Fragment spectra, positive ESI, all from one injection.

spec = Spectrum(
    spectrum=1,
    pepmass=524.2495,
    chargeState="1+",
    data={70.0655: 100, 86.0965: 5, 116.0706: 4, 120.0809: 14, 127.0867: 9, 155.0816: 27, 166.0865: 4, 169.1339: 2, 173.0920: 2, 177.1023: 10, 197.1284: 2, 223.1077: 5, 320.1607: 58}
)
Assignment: Ion C27H34N5O6+, likely [M+H]+ of C27H33N5O6; structure open. tR 6.3 min.
Ranked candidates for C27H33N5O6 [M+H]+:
  NCC(=O)NC(Cc1ccccc1)C(=O)N1CCCC1C(=O)NCC(=O)NC(Cc1ccccc1)C(=O)O (in silico) 0.21
  something else 0.79
Peak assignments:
  70.0655 = C4H8N+
  86.0965 = C5H12N+
  116.0706 = C5H10NO2+
  120.0809 = C8H10N+
  127.0867 = C6H11N2O+
  155.0816 = C7H11N2O2+
  177.1023 = C10H13N2O+
  223.1077 = C11H15N2O3+
  320.1607 = C16H22N3O4+

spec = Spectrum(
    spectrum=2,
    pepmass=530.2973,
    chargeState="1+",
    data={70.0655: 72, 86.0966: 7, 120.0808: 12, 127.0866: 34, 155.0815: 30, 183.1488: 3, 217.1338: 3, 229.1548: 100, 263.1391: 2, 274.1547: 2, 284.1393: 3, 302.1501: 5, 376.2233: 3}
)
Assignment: Ion C27H40N5O6+, likely [M+H]+ of C27H39N5O6; structure open. tR 6.3 min.
Ranked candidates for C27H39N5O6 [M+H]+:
  CCC(C)C(NC(=O)C1CCCN1C(=O)C(Cc1ccccc1)NC(=O)C1CCCN1C(=O)CN)C(=O)O 0.49
  CC(C)CC(NC(=O)C1CCCN1C(=O)C(Cc1ccccc1)NC(=O)C1CCCN1C(=O)CN)C(=O)O 0.21
  something else 0.30
Peak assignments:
  70.0655 = C4H8N+
  86.0966 = C5H12N+
  120.0808 = C8H10N+
  127.0866 = C6H11N2O+
  155.0815 = C7H11N2O2+
  229.1548 = C11H21N2O3+
  302.1501 = C16H20N3O3+

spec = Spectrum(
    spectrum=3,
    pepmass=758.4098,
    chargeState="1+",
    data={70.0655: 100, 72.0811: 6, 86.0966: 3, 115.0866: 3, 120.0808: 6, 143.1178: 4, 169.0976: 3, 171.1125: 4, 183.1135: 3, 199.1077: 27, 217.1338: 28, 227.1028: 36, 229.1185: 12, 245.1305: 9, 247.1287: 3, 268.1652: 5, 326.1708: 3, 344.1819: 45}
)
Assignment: Composition C37H56N7O10+; not identified further. Class: Carboxylic acids and derivatives. tR 6.3 min.
Peak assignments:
  70.0655 = C4H8N+
  72.0811 = C4H10N+
  120.0808 = C8H10N+
  171.1125 = C8H15N2O2+
  199.1077 = C9H15N2O3+
  217.1338 = C13H17N2O+
  227.1028 = C10H15N2O4+
  229.1185 = C10H17N2O4+
  268.1652 = C13H22N3O3+

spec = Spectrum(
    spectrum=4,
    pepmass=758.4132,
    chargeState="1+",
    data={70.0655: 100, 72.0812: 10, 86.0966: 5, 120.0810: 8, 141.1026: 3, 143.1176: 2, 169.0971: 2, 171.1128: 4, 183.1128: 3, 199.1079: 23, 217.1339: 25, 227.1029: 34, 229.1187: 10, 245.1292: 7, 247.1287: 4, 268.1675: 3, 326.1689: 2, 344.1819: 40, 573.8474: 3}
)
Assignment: Composition C37H56N7O10+; not identified further. tR 6.4 min.
Peak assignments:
  70.0655 = C4H8N+
  72.0812 = C4H10N+
  86.0966 = C5H12N+
  120.0810 = C8H10N+
  199.1079 = C9H15N2O3+
  217.1339 = C13H17N2O+
  227.1029 = C10H15N2O4+
  245.1292 = C14H17N2O2+

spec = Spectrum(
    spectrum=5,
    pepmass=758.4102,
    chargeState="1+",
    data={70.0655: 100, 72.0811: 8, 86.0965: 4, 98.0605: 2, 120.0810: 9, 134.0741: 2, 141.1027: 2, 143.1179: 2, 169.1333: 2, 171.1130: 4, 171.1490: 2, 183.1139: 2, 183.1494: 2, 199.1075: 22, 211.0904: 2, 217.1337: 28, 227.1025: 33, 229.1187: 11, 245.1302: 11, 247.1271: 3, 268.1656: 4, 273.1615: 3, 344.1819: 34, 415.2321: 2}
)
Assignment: Composition C37H56N7O10+; not identified further. Class: Carboxylic acids and derivatives. tR 6.4 min.
Peak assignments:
  70.0655 = C4H8N+
  72.0811 = C4H10N+
  120.0810 = C8H10N+
  199.1075 = C9H15N2O3+
  217.1337 = C13H17N2O+
  227.1025 = C10H15N2O4+
  268.1656 = C13H22N3O3+

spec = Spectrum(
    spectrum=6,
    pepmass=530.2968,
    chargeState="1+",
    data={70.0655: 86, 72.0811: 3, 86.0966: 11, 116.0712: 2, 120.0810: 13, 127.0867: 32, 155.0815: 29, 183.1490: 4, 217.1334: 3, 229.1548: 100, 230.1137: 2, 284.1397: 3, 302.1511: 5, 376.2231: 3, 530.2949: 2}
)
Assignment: Ion C27H40N5O6+, likely [M+H]+ of C27H39N5O6; structure open. tR 6.4 min.
Ranked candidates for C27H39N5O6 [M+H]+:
  CCC(C)C(NC(=O)C1CCCN1C(=O)C(Cc1ccccc1)NC(=O)C1CCCN1C(=O)CN)C(=O)O 0.49
  CC(C)CC(NC(=O)C1CCCN1C(=O)C(Cc1ccccc1)NC(=O)C1CCCN1C(=O)CN)C(=O)O 0.21
  something else 0.30
Peak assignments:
  70.0655 = C4H8N+
  86.0966 = C5H12N+
  120.0810 = C8H10N+
  127.0867 = C6H11N2O+
  155.0815 = C7H11N2O2+
  183.1490 = C10H19N2O+
  229.1548 = C11H21N2O3+
  302.1511 = C16H20N3O3+
  530.2949 = C27H40N5O6+ (precursor)

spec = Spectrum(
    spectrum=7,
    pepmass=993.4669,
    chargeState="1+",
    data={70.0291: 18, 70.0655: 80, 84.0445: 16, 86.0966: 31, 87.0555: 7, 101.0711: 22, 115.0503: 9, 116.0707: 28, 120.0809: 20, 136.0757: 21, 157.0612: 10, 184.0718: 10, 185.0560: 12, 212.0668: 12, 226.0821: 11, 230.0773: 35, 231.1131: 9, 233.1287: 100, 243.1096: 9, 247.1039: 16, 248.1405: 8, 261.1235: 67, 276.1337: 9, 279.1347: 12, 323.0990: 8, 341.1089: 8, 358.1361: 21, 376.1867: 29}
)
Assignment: Composition C47H65N10O14+; not identified further. tR 6.9 min.
Peak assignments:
  70.0291 = C3H4NO+
  70.0655 = C4H8N+
  84.0445 = C4H6NO+
  86.0966 = C5H12N+
  87.0555 = C3H7N2O+
  101.0711 = C4H9N2O+
  115.0503 = C4H7N2O2+
  116.0707 = C5H10NO2+
  120.0809 = C8H10N+
  136.0757 = C8H10NO+
  157.0612 = C6H9N2O3+
  184.0718 = C7H10N3O3+
  185.0560 = C7H9N2O4+
  212.0668 = C8H10N3O4+
  226.0821 = C9H12N3O4+
  230.0773 = C8H12N3O5+
  231.1131 = C13H15N2O2+
  233.1287 = C13H17N2O2+
  247.1039 = C8H15N4O5+
  248.1405 = C13H18N3O2+
  261.1235 = C14H17N2O3+
  276.1337 = C14H18N3O3+

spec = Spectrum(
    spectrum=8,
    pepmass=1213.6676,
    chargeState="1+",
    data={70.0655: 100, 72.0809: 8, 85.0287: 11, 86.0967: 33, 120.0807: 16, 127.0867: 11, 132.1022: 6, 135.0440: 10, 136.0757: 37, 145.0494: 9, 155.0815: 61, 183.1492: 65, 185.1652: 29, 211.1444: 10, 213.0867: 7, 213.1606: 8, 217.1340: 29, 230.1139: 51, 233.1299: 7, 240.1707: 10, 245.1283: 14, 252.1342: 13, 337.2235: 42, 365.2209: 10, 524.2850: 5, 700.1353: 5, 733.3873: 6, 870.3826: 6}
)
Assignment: Ion C61H89N12O14+, likely [M+H]+ of C61H88N12O14; structure open. tR 7.0 min.
Ranked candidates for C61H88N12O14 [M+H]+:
  CCC(C)C(NC(=O)C1CCCN1C(=O)CNC(=O)C1CCCN1C(=O)C(Cc1ccccc1)NC(=O)C1CCCN1C(=O)C(Cc1ccc(O)cc1)NC(=O)C(NC(=O)C(N)CC(C)C)C(C)C)C(=O)N1CCCC1C(=O)NC(CC(N)=O)C(=O)O 0.49
  something else 0.51
Peak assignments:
  70.0655 = C4H8N+
  72.0809 = C4H10N+
  85.0287 = C4H5O2+
  86.0967 = C5H12N+
  120.0807 = C8H10N+
  127.0867 = C6H11N2O+
  132.1022 = C6H14NO2+
  135.0440 = C8H7O2+
  136.0757 = C8H10NO+
  145.0494 = C6H9O4+
  155.0815 = C7H11N2O2+
  183.1492 = C10H19N2O+
  185.1652 = C10H21N2O+
  211.1444 = C11H19N2O2+
  213.0867 = C9H13N2O4+
  213.1606 = C11H21N2O2+
  217.1340 = C13H17N2O+
  230.1139 = C9H16N3O4+
  240.1707 = C12H22N3O2+
  245.1283 = C14H17N2O2+
  252.1342 = C12H18N3O3+
  700.1353 = C25H22N11O14+

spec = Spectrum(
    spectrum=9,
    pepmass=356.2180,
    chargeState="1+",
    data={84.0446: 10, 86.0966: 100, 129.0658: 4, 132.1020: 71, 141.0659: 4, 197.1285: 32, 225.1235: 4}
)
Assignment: Composition C17H30N3O5+; not identified further. tR 7.0 min.
Peak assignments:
  84.0446 = C4H6NO+
  86.0966 = C5H12N+
  129.0658 = C5H9N2O2+
  132.1020 = C6H14NO2+
  197.1285 = C10H17N2O2+
  225.1235 = C11H17N2O3+

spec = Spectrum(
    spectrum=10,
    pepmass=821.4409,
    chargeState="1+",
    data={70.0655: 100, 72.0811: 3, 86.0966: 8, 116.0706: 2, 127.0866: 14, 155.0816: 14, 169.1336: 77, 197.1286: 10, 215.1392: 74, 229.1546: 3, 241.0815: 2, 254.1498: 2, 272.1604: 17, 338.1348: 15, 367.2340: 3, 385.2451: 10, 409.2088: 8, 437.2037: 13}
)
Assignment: Ion C38H61N8O12+, likely [M+H]+ of C38H60N8O12; structure open. tR 7.0 min.
Ranked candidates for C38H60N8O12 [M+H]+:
  CC(C)CC(NC(=O)C(NC(=O)C1CCCN1C(=O)C(CCC(=O)O)NC(=O)C1CCC(=O)N1)C(C)C)C(=O)NCC(=O)N1CCCC1C(=O)NC(C(=O)O)C(C)C (in silico) 0.19
  something else 0.81
Peak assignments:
  70.0655 = C4H8N+
  86.0966 = C5H12N+
  127.0866 = C6H11N2O+
  155.0816 = C7H11N2O2+
  169.1336 = C9H17N2O+
  197.1286 = C10H17N2O2+
  215.1392 = C10H19N2O3+
  272.1604 = C12H22N3O4+

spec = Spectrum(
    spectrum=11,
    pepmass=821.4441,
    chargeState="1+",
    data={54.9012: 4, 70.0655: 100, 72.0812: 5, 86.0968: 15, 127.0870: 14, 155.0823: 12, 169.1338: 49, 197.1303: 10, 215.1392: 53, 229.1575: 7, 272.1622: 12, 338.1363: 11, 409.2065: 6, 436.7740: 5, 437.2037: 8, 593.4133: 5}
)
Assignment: Ion C38H61N8O12+, likely [M+H]+ of C38H60N8O12; structure open. tR 7.1 min.
Ranked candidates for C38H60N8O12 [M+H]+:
  CC(C)CC(NC(=O)C(NC(=O)C1CCCN1C(=O)C(CCC(=O)O)NC(=O)C1CCC(=O)N1)C(C)C)C(=O)NCC(=O)N1CCCC1C(=O)NC(C(=O)O)C(C)C (in silico) 0.19
  something else 0.81
Peak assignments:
  70.0655 = C4H8N+
  72.0812 = C4H10N+
  86.0968 = C5H12N+
  127.0870 = C6H11N2O+
  155.0823 = C7H11N2O2+
  169.1338 = C9H17N2O+
  215.1392 = C10H19N2O3+
  272.1622 = C13H18N7+
  409.2065 = C18H33O10+

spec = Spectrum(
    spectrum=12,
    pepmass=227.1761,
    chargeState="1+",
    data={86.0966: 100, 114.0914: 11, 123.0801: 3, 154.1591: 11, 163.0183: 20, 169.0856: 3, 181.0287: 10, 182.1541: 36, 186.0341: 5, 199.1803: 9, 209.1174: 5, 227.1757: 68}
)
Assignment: Composition C12H23N2O2+; not identified further. Class: Carboxylic acids and derivatives. tR 7.2 min.
Peak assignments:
  86.0966 = C5H12N+
  114.0914 = C6H12NO+
  154.1591 = C10H20N+
  182.1541 = C11H20NO+
  199.1803 = C11H23N2O+
  227.1757 = C12H23N2O2+ (precursor)

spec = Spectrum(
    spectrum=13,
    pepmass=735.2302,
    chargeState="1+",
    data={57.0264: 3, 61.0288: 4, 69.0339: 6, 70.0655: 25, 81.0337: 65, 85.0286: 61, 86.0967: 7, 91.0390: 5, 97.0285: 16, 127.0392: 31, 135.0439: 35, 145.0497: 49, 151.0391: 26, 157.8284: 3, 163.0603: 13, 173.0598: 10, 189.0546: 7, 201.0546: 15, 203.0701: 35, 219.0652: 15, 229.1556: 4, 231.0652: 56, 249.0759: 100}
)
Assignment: Formula only (level 4): ion C26H43N2O22+; adduct uncertain. tR 7.3 min.
Peak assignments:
  61.0288 = C2H5O2+
  69.0339 = C4H5O+
  70.0655 = C4H8N+
  81.0337 = C5H5O+
  85.0286 = C4H5O2+
  86.0967 = C5H12N+
  91.0390 = C3H7O3+
  97.0285 = C5H5O2+
  127.0392 = C6H7O3+
  135.0439 = C8H7O2+
  145.0497 = C6H9O4+
  151.0391 = C8H7O3+
  163.0603 = C6H11O5+
  173.0598 = C11H9O2+
  189.0546 = C11H9O3+
  201.0546 = C12H9O3+
  203.0701 = C12H11O3+
  219.0652 = C12H11O4+
  229.1556 = C11H21N2O3+
  231.0652 = C13H11O4+
  249.0759 = C13H13O5+

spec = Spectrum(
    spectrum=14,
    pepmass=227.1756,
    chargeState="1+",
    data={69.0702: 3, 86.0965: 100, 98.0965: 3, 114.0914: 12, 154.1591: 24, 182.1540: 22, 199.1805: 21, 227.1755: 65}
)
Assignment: Composition C12H23N2O2+; not identified further. Class: Carboxylic acids and derivatives. tR 7.3 min.
Peak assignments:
  86.0965 = C5H12N+
  114.0914 = C6H12NO+
  154.1591 = C10H20N+
  182.1540 = C11H20NO+
  199.1805 = C11H23N2O+
  227.1755 = C12H23N2O2+ (precursor)

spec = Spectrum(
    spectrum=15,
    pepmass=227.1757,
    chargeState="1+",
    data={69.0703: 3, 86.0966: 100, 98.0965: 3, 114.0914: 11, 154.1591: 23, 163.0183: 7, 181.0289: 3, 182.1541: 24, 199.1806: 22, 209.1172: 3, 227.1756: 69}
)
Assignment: Composition C12H23N2O2+; not identified further. tR 7.4 min.
Peak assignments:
  86.0966 = C5H12N+
  114.0914 = C6H12NO+
  154.1591 = C10H20N+
  182.1541 = C11H20NO+
  199.1806 = C11H23N2O+
  227.1756 = C12H23N2O2+ (precursor)

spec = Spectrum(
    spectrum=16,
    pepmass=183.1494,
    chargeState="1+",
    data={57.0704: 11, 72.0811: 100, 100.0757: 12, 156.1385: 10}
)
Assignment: Ion C10H19N2O+, likely [M+H]+ of C10H18N2O; structure open. tR 7.4 min.
Peak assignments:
  57.0704 = C4H9+
  72.0811 = C4H10N+
  100.0757 = C5H10NO+
  156.1385 = C9H18NO+

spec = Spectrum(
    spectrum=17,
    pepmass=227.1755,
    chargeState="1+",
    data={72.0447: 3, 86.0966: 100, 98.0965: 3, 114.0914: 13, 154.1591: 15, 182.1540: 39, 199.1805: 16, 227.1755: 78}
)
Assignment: Composition C12H23N2O2+; not identified further. tR 7.4 min.
Peak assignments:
  86.0966 = C5H12N+
  114.0914 = C6H12NO+
  154.1591 = C10H20N+
  182.1540 = C11H20NO+
  199.1805 = C11H23N2O+
  227.1755 = C12H23N2O2+ (precursor)

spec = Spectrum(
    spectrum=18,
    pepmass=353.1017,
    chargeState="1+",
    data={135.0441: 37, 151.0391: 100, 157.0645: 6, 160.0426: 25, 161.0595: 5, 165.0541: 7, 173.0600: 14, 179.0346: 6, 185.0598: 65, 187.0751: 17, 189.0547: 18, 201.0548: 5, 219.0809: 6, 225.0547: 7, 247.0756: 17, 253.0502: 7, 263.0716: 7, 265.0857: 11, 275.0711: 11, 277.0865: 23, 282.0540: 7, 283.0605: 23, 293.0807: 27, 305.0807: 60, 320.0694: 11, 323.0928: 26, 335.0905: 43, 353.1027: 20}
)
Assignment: Level 3: related to the [M+H-H2O]+ ion of Sesamin, c1cc2c(cc1C1OCC3C(c4ccc5c(c4)OCO5)OCC13)OCO2, with +O (+15.9949 Da). (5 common, 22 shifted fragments) Ion formula C20H17O6+. Reads as an extra oxygen (hydroxylated or oxidized form). Treat the relationship as a lead only. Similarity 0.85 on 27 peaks. tR 7.5 min.
Peak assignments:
  135.0441 = C8H7O2+
  151.0391 = C8H7O3+
  157.0645 = C11H9O+
  161.0595 = C10H9O2+
  165.0541 = C9H9O3+
  173.0600 = C11H9O2+
  179.0346 = C9H7O4+
  185.0598 = C12H9O2+
  187.0751 = C12H11O2+
  189.0547 = C11H9O3+
  201.0548 = C12H9O3+
  219.0809 = C16H11O+
  225.0547 = C14H9O3+
  247.0756 = C17H11O2+
  253.0502 = C15H9O4+
  263.0716 = C17H11O3+
  265.0857 = C17H13O3+
  275.0711 = C18H11O3+
  277.0865 = C18H13O3+
  283.0605 = C16H11O5+
  293.0807 = C18H13O4+
  305.0807 = C19H13O4+
  320.0694 = C19H12O5+•
  323.0928 = C19H15O5+
  335.0905 = C20H15O5+
  353.1027 = C20H17O6+ (precursor)

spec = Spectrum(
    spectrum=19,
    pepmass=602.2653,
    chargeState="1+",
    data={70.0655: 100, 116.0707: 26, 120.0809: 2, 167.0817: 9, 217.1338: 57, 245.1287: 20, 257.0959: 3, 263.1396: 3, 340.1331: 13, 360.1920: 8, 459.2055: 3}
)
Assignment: Ion C29H40N5O7S+, likely [M+H]+ of C29H39N5O7S; structure open. tR 7.5 min.
Ranked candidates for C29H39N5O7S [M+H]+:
  CSCCC(NC(=O)C1CCC(=O)N1)C(=O)N1CCCC1C(=O)NC(Cc1ccccc1)C(=O)N1CCCC1C(=O)O (in silico) 0.21
  something else 0.79
Peak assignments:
  70.0655 = C4H8N+
  116.0707 = C5H10NO2+
  167.0817 = C8H11N2O2+
  217.1338 = C13H17N2O+
  245.1287 = C14H17N2O2+
  340.1331 = C15H22N3O4S+

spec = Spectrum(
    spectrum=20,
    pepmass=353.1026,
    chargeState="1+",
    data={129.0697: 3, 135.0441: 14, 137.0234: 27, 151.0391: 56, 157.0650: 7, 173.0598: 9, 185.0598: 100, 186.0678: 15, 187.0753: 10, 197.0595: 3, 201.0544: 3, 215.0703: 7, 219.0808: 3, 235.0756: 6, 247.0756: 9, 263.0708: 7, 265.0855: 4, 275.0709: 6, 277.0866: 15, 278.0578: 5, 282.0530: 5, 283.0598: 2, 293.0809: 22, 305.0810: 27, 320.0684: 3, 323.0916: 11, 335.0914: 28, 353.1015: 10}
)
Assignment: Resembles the [M+H-H2O]+ spectrum of Sesamin (c1cc2c(cc1C1OCC3C(c4ccc5c(c4)OCO5)OCC13)OCO2, m/z 337.1071); the precursor differs by +O. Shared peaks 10, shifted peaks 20. Ion formula C20H17O6+. Treat the relationship as a lead only. tR 7.6 min.
Peak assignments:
  129.0697 = C10H9+
  135.0441 = C8H7O2+
  151.0391 = C8H7O3+
  157.0650 = C11H9O+
  173.0598 = C11H9O2+
  185.0598 = C12H9O2+
  187.0753 = C12H11O2+
  197.0595 = C13H9O2+
  201.0544 = C12H9O3+
  215.0703 = C13H11O3+
  219.0808 = C16H11O+
  235.0756 = C16H11O2+
  247.0756 = C17H11O2+
  263.0708 = C17H11O3+
  265.0855 = C17H13O3+
  275.0709 = C18H11O3+
  277.0866 = C18H13O3+
  283.0598 = C16H11O5+
  293.0809 = C18H13O4+
  305.0810 = C19H13O4+
  323.0916 = C19H15O5+
  335.0914 = C20H15O5+
  353.1015 = C20H17O6+ (precursor)

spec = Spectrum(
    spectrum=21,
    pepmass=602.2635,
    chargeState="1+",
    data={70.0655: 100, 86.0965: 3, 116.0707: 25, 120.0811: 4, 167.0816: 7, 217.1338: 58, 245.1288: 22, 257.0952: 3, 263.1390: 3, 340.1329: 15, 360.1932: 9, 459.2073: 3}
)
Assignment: Ion C29H40N5O7S+, likely [M+H]+ of C29H39N5O7S; structure open. tR 7.6 min.
Ranked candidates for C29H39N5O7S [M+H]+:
  CSCCC(NC(=O)C1CCC(=O)N1)C(=O)N1CCCC1C(=O)NC(Cc1ccccc1)C(=O)N1CCCC1C(=O)O (in silico) 0.21
  something else 0.79
Peak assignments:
  70.0655 = C4H8N+
  116.0707 = C5H10NO2+
  120.0811 = C8H10N+
  167.0816 = C8H11N2O2+
  217.1338 = C13H17N2O+
  245.1288 = C14H17N2O2+
  340.1329 = C15H22N3O4S+

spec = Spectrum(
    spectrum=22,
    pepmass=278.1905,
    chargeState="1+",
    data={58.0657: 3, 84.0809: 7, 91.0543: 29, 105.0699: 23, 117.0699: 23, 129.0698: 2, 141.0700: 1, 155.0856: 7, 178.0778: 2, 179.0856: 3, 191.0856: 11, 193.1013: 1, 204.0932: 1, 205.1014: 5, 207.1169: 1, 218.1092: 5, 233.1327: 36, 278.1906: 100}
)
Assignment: [M+H]+ of Amitriptyline (C20H23N); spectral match. CN(C)CCC=C1c2ccccc2CCc2ccccc21. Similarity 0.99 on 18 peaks. tR 7.7 min.
Peak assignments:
  58.0657 = C3H8N+ dimethyliminium
  84.0809 = C5H10N+
  91.0543 = C7H7+ benzyl/tropylium
  105.0699 = C8H9+
  117.0699 = C9H9+
  129.0698 = C10H9+
  141.0700 = C11H9+
  155.0856 = C12H11+
  179.0856 = C14H11+
  191.0856 = C15H11+
  193.1013 = C15H13+
  205.1014 = C16H13+ (*C=C1c2ccccc2CCc2ccccc21)
  207.1169 = C16H15+ (*C=C1c2ccccc2CCc2ccccc21)
  218.1092 = C17H14+•
  233.1327 = C18H17+
  278.1906 = C20H24N+ (precursor)

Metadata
Source given for the study: 818|Bacteroides thetaiotaomicron
Acquired on: Q Exactive
Preparation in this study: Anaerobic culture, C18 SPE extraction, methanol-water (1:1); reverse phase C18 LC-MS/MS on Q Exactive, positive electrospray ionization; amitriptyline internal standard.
Sample metadata: method: C18 reverse phase, positive mode, Q Exactive; time: 0 h; medium: PSB; extract: C18 SPE, methanol-water (1:1); treatment: Buns extract
Data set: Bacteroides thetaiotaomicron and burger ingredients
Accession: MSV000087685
